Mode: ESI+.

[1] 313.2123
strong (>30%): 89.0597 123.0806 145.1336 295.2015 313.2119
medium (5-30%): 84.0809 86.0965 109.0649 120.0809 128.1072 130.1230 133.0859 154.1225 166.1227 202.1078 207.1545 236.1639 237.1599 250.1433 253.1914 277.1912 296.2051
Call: Tentative composition C16H29N2O4+. Elutes at 2.8 min.
Peak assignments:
84.0809: C5H10N+
86.0965: C5H12N+
109.0649: C7H9O+
120.0809: C8H10N+
123.0806: C8H11O+
128.1072: C7H14NO+
130.1230: C7H16NO+
145.1336: C7H17N2O+
154.1225: C9H16NO+
166.1227: C10H16NO+
202.1078: C9H16NO4+
236.1639: C14H22NO2+ loss of C2H7NO2
237.1599: C13H21N2O2+ loss of C3H8O2
250.1433: C14H20NO3+ loss of C2H9NO
253.1914: C14H25N2O2+ loss of C2H4O2
277.1912: C16H25N2O2+ loss of 2 H2O
295.2015: C16H27N2O3+ loss of H2O
313.2119: C16H29N2O4+ precursor

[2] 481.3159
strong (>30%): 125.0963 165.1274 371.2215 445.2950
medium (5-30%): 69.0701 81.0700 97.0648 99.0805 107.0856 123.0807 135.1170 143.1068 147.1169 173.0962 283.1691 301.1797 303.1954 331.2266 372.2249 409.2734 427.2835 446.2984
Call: Tentative: Ecdysterone (C27H44O7, [M+H]+), CC(C)(O)CCC(O)C(C)(O)C1CCC2(O)C3=CC(=O)C4CC(O)C(O)CC4(C)C3CCC12C, or a close isomer. The spectrum does not separate it from CC(C)(O)CCC(O)C(C)(O)C1CCC2(O)C3=C(CCC12C)C1(C)CC(O)C(O)CC1C(=O)C3. Belongs to Lipids and lipid-like molecules > Steroids and steroid derivatives. Elutes at 2.8 min.
Peak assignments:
69.0701: C5H9+
81.0700: C6H9+
97.0648: C6H9O+
99.0805: C6H11O+
107.0856: C8H11+
123.0807: C8H11O+
125.0963: C8H13O+
143.1068: C8H15O2+
147.1169: C11H15+
165.1274: C11H17O+
173.0962: C12H13O+
303.1954: C19H27O3+
409.2734: C27H37O3+ loss of H8O4
427.2835: C27H39O4+ loss of 3 H2O
445.2950: C27H41O5+ loss of 2 H2O

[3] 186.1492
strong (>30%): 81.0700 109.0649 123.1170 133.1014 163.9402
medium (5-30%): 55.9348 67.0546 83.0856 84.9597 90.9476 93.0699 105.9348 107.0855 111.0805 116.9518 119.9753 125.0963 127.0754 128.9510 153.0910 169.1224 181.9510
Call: C10H20NO2+; most likely C10H16O2 as [M+NH4]+. No structure assigned. Elutes at 2.9 min.
Ranked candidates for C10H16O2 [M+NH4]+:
3,6-dimethyl-octahydro-1-benzofuran-2-one, CC1CCC2C(C1)OC(=O)C2C: 0.11
CC1COC(=O)C2C(C)CCC12: 0.07
Iridodial, CC(C=O)C1CCC(C)C1C=O: 0.06
none of these: 0.76
Peak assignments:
67.0546: C5H7+
81.0700: C6H9+
83.0856: C6H11+
93.0699: C7H9+ loss of C3H11NO2
107.0855: C8H11+ loss of C2H9NO2
109.0649: C7H9O+ loss of C3H11NO
111.0805: C7H11O+ loss of C3H9NO
123.1170: C9H15+ loss of CH5NO2
125.0963: C8H13O+ loss of C2H7NO
127.0754: C7H11O2+ loss of C3H9N
133.1014: C10H13+ loss of 2 H2O + NH3
169.1224: C10H17O2+ loss of NH3

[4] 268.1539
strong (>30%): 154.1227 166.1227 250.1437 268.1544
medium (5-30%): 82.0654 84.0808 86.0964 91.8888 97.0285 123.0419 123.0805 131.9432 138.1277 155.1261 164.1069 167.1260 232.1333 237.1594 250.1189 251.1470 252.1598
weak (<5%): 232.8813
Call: C14H22NO4+; most likely C14H21NO4 as [M+H]+. No structure assigned. Elutes at 2.9 min.
Peak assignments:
82.0654: C5H8N+
84.0808: C5H10N+
86.0964: C5H12N+
97.0285: C5H5O2+
123.0805: C8H11O+
138.1277: C9H16N+
154.1227: C9H16NO+
164.1069: C10H14NO+
166.1227: C10H16NO+
232.1333: C14H18NO2+ loss of 2 H2O
250.1437: C14H20NO3+ loss of H2O
268.1544: C14H22NO4+ precursor

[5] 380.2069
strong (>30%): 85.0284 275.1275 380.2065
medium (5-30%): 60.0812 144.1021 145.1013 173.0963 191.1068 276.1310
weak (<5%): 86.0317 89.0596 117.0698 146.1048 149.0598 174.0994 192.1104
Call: C20H30NO6+; most likely C20H29NO6 as [M+H]+. No structure assigned. Class: Fatty Acyls. Elutes at 3.0 min.
Ranked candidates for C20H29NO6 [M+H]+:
CC(Cc1ccc(C(C)C(=O)O)cc1)C(=O)OC(CC(=O)[O-])C[N+](C)(C)C (in silico): 0.12
CC(Cc1ccc(C(C)C(=O)OC(CC(=O)[O-])C[N+](C)(C)C)cc1)C(=O)O (in silico): 0.06
none of these: 0.82
Peak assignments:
60.0812: C3H10N+
85.0284: C4H5O2+
144.1021: C7H14NO2+
145.1013: C11H13+
173.0963: C12H13O+
191.1068: C12H15O2+
275.1275: C16H19O4+
380.2065: C20H30NO6+ precursor

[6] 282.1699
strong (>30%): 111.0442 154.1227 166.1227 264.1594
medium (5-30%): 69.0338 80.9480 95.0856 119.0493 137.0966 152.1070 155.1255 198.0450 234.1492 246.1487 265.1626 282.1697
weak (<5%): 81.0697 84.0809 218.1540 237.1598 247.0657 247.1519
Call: C15H24NO4+; most likely C15H23NO4 as [M+H]+. No structure assigned. Elutes at 3.0 min.
Peak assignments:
69.0338: C4H5O+
81.0697: C6H9+
95.0856: C7H11+
111.0442: C6H7O2+
119.0493: C8H7O+
137.0966: C9H13O+
152.1070: C9H14NO+
154.1227: C9H16NO+
166.1227: C10H16NO+
218.1540: C14H20NO+ loss of CH2O2 + H2O
234.1492: C14H20NO2+ loss of CH4O2
246.1487: C15H20NO2+ loss of 2 H2O
264.1594: C15H22NO3+ loss of H2O
282.1697: C15H24NO4+ precursor

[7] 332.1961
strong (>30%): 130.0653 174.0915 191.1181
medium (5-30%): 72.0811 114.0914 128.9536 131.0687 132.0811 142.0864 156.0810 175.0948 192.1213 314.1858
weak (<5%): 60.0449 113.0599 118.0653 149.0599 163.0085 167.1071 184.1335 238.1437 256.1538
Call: C18H26N3O3+; most likely C18H25N3O3 as [M+H]+. No structure assigned. Class: Carboxylic acids and derivatives. Elutes at 3.1 min.
Ranked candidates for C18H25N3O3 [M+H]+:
CC(=O)NC(C(=O)NC(CO)Cc1c[nH]c2ccccc12)C(C)C (in silico): 0.19
none of these: 0.81
Peak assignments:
72.0811: C4H10N+
114.0914: C6H12NO+
130.0653: C9H8N+
132.0811: C9H10N+
142.0864: C7H12NO2+
156.0810: C11H10N+
174.0915: C11H12NO+
191.1181: C11H15N2O+
314.1858: C18H24N3O2+ loss of H2O

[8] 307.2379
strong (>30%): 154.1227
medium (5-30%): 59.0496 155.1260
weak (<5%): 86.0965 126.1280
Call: The ion is C18H31N2O2+. Elutes at 3.1 min.
Peak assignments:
59.0496: C3H7O+
154.1227: C9H16NO+

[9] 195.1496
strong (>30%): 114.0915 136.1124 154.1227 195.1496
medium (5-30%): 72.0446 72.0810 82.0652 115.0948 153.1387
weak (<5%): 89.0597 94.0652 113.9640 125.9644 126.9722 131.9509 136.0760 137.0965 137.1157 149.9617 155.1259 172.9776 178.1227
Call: The ion is C11H19N2O+. Elutes at 3.2 min.
Peak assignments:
72.0446: C3H6NO+
72.0810: C4H10N+
82.0652: C5H8N+
114.0915: C6H12NO+ loss of C5H7N
136.1124: C9H14N+ loss of C2H5NO
153.1387: C9H17N2+ loss of C2H2O
154.1227: C9H16NO+ loss of C2H3N
178.1227: C11H16NO+ loss of NH3
195.1496: C11H19N2O+ precursor

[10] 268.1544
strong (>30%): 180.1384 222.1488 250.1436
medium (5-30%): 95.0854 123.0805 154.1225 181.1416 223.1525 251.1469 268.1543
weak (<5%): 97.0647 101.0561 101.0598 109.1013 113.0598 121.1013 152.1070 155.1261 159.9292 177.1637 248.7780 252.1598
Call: C14H22NO4+; most likely C14H21NO4 as [M+H]+. No structure assigned. Elutes at 3.3 min.
Peak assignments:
95.0854: C7H11+
123.0805: C8H11O+
154.1225: C9H16NO+
180.1384: C11H18NO+ loss of C3H4O3
222.1488: C13H20NO2+ loss of CH2O2
250.1436: C14H20NO3+ loss of H2O
268.1543: C14H22NO4+ precursor

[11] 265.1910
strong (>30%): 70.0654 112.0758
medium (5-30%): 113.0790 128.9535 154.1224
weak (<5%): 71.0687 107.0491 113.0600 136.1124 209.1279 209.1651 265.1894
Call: The ion is C15H25N2O2+. Elutes at 3.4 min.
Peak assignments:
70.0654: C4H8N+
112.0758: C6H10NO+
154.1224: C9H16NO+
265.1894: C15H25N2O2+ precursor

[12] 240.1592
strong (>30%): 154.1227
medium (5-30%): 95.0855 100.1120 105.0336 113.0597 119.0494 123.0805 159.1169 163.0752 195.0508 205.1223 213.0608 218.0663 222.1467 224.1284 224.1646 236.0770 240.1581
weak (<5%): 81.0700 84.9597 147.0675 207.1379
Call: The ion is C13H22NO3+. Elutes at 3.4 min.
Peak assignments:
95.0855: C7H11+
100.1120: C6H14N+
105.0336: C7H5O+
113.0597: C6H9O2+
119.0494: C8H7O+
123.0805: C8H11O+
154.1227: C9H16NO+ loss of C4H6O2
159.1169: C12H15+ loss of CH7NO3
163.0752: C10H11O2+ loss of C3H11NO
205.1223: C13H17O2+ loss of H2O + NH3
224.1284: C12H18NO3+ loss of CH4
240.1581: C13H22NO3+ precursor

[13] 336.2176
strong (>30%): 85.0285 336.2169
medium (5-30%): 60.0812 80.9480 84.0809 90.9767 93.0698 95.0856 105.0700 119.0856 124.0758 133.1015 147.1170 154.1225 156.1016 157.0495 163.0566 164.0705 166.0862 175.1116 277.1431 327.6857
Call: The ion is C19H30NO4+. Elutes at 3.5 min.
Peak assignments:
60.0812: C3H10N+
84.0809: C5H10N+
85.0285: C4H5O2+
93.0698: C7H9+
95.0856: C7H11+
105.0700: C8H9+
119.0856: C9H11+
124.0758: C7H10NO+
133.1015: C10H13+
147.1170: C11H15+
154.1225: C9H16NO+
156.1016: C8H14NO2+
157.0495: C7H9O4+
164.0705: C9H10NO2+
166.0862: C9H12NO2+
175.1116: C12H15O+
277.1431: C16H21O4+ loss of C3H9N
336.2169: C19H30NO4+ precursor

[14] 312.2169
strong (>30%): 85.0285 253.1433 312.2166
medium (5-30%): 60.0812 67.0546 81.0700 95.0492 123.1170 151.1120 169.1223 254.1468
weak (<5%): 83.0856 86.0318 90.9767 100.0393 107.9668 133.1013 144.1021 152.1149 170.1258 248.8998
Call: acylcarnitine; CAR 10:2; C17H29NO4; [M+H]+. Double-bond position and branching are not determined. Elutes at 3.8 min.
Peak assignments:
60.0812: C3H10N+
67.0546: C5H7+
81.0700: C6H9+
85.0285: C4H5O2+
95.0492: C6H7O+
123.1170: C9H15+
151.1120: C10H15O+
169.1223: C10H17O2+
253.1433: C14H21O4+ loss of C3H9N
312.2166: C17H30NO4+ precursor

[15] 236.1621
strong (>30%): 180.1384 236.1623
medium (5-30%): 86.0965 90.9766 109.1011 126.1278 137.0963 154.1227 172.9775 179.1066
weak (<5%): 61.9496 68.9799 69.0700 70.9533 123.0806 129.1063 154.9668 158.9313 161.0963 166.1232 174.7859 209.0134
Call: The ion is C12H23NNaO2+. Another ion of the same compound would help confirm this. Elutes at 3.8 min.
Peak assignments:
69.0700: C5H9+
86.0965: C5H12N+
109.1011: C8H13+
123.0806: C8H11O+
126.1278: C8H16N+
137.0963: C9H13O+ loss of C3H10NNaO
154.1227: C9H16NO+ loss of C3H7NaO
166.1232: C10H16NO+ loss of C2H7NaO
180.1384: C11H18NO+ loss of CH5NaO
236.1623: C12H23NNaO2+ precursor

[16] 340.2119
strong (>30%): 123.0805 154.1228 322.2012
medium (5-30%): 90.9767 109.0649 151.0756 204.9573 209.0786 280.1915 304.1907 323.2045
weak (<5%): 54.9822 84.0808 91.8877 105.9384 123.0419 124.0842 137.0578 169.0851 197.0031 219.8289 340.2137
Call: The ion is C18H30NO5+. Elutes at 3.8 min.
Peak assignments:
109.0649: C7H9O+
123.0805: C8H11O+
151.0756: C9H11O2+
154.1228: C9H16NO+
280.1915: C16H26NO3+ loss of C2H4O2
304.1907: C18H26NO3+ loss of 2 H2O
322.2012: C18H28NO4+ loss of H2O
340.2137: C18H30NO5+ precursor

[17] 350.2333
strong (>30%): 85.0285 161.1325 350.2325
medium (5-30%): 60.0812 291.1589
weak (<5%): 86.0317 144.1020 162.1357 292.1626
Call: The ion is C20H32NO4+. Class: Fatty Acyls. Elutes at 3.8 min.
Peak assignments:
60.0812: C3H10N+
85.0285: C4H5O2+
161.1325: C12H17+
291.1589: C17H23O4+ loss of C3H9N
350.2325: C20H32NO4+ precursor

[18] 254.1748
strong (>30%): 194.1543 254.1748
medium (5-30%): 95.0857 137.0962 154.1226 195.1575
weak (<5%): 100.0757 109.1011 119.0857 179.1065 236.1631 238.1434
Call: The ion is C14H24NO3+. Elutes at 3.8 min.
Peak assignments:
95.0857: C7H11+
100.0757: C5H10NO+
137.0962: C9H13O+
154.1226: C9H16NO+
194.1543: C12H20NO+ loss of C2H4O2
254.1748: C14H24NO3+ precursor

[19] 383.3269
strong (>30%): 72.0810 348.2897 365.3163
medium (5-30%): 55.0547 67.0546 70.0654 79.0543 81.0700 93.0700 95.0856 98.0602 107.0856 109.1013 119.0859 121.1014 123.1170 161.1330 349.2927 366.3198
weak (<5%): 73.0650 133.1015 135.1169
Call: C22H43N2O3+; most likely C22H42N2O3 as [M+H]+. No structure assigned. Elutes at 3.9 min.
Peak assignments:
55.0547: C4H7+
67.0546: C5H7+
70.0654: C4H8N+
72.0810: C4H10N+
73.0650: C4H9O+
79.0543: C6H7+
81.0700: C6H9+
93.0700: C7H9+
95.0856: C7H11+
98.0602: C5H8NO+
107.0856: C8H11+
109.1013: C8H13+
119.0859: C9H11+
121.1014: C9H13+
123.1170: C9H15+
133.1015: C10H13+
135.1169: C10H15+
161.1330: C12H17+
348.2897: C22H38NO2+ loss of H2O + NH3
365.3163: C22H41N2O2+ loss of H2O

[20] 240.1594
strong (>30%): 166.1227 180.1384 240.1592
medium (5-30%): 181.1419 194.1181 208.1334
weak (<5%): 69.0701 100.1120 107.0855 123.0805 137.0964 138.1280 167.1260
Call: C13H22NO3+; most likely C13H21NO3 as [M+H]+. No structure assigned. Elutes at 4.0 min.
Peak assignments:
166.1227: C10H16NO+ loss of C3H6O2
180.1384: C11H18NO+ loss of C2H4O2
194.1181: C11H16NO2+ loss of C2H6O
208.1334: C12H18NO2+ loss of CH4O
240.1592: C13H22NO3+ precursor

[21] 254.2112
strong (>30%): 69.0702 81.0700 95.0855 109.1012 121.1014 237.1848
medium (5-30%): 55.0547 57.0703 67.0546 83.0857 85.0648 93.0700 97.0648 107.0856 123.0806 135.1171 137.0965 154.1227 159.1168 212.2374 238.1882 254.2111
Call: The ion is C15H28NO2+. Elutes at 4.5 min.
Peak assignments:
55.0547: C4H7+
57.0703: C4H9+
67.0546: C5H7+
69.0702: C5H9+
81.0700: C6H9+
83.0857: C6H11+
85.0648: C5H9O+
93.0700: C7H9+
95.0855: C7H11+
97.0648: C6H9O+
107.0856: C8H11+
109.1012: C8H13+
121.1014: C9H13+
123.0806: C8H11O+
135.1171: C10H15+
137.0965: C9H13O+
154.1227: C9H16NO+
159.1168: C12H15+ loss of C3H13NO2
237.1848: C15H25O2+ loss of NH3
254.2111: C15H28NO2+ precursor

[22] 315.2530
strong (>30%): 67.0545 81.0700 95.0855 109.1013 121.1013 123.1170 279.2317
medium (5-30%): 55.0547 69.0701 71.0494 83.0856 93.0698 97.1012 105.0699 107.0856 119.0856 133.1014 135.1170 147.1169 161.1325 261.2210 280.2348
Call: C18H35O4+; most likely C18H34O4 as [M+H]+. No structure assigned. Elutes at 4.6 min.
Ranked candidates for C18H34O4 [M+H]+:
18-hydroxy-(9,10)-epoxy-octadecanoate, O=C(O)CCCCCCCC1OC1CCCCCCCCO: 0.10
none of these: 0.90
Peak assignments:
55.0547: C4H7+
67.0545: C5H7+
69.0701: C5H9+
71.0494: C4H7O+
81.0700: C6H9+
83.0856: C6H11+
93.0698: C7H9+
95.0855: C7H11+
97.1012: C7H13+
105.0699: C8H9+
107.0856: C8H11+
109.1013: C8H13+
119.0856: C9H11+
121.1013: C9H13+
123.1170: C9H15+
133.1014: C10H13+
135.1170: C10H15+
147.1169: C11H15+
161.1325: C12H17+
261.2210: C18H29O+ loss of 3 H2O
279.2317: C18H31O2+ loss of 2 H2O

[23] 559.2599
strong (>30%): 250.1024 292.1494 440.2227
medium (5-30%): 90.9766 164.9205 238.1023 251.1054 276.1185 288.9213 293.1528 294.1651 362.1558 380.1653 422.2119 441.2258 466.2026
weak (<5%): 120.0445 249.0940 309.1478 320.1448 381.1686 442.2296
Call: C33H36FN2O5+; most likely C33H35FN2O5 as [M+H]+. No structure assigned. Elutes at 4.8 min.
Peak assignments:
120.0445: C7H6NO+
238.1023: C16H13FN+
250.1024: C17H13FN+
276.1185: C19H15FN+
292.1494: C20H19FN+
294.1651: C20H21FN+
362.1558: C23H21FNO2+

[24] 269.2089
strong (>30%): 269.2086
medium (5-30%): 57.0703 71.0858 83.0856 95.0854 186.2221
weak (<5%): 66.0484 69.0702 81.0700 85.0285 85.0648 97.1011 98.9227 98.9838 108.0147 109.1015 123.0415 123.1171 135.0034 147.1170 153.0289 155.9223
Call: C14H30NaO3+; most likely C14H30O3 as [M+Na]+. No structure assigned. Class: Organooxygen compounds. Another ion of the same compound would help confirm this. Elutes at 5.4 min.
Peak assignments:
57.0703: C4H9+
69.0702: C5H9+
71.0858: C5H11+
81.0700: C6H9+
83.0856: C6H11+
85.0648: C5H9O+
95.0854: C7H11+
97.1011: C7H13+
109.1015: C8H13+
123.1171: C9H15+
269.2086: C14H30NaO3+ precursor

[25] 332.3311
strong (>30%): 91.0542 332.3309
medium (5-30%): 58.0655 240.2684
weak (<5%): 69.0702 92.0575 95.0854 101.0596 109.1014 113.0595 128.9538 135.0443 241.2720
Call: The ion is C23H42N+. Class: Benzene and substituted derivatives. Elutes at 5.4 min.
Peak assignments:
58.0655: C3H8N+
91.0542: C7H7+
240.2684: C16H34N+ loss of C7H8
332.3309: C23H42N+ precursor

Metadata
Source: Homo sapiens
Mass spectrometer: Q Exactive
Sample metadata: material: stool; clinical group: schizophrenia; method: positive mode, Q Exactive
Title: Schizophrenia and aging study
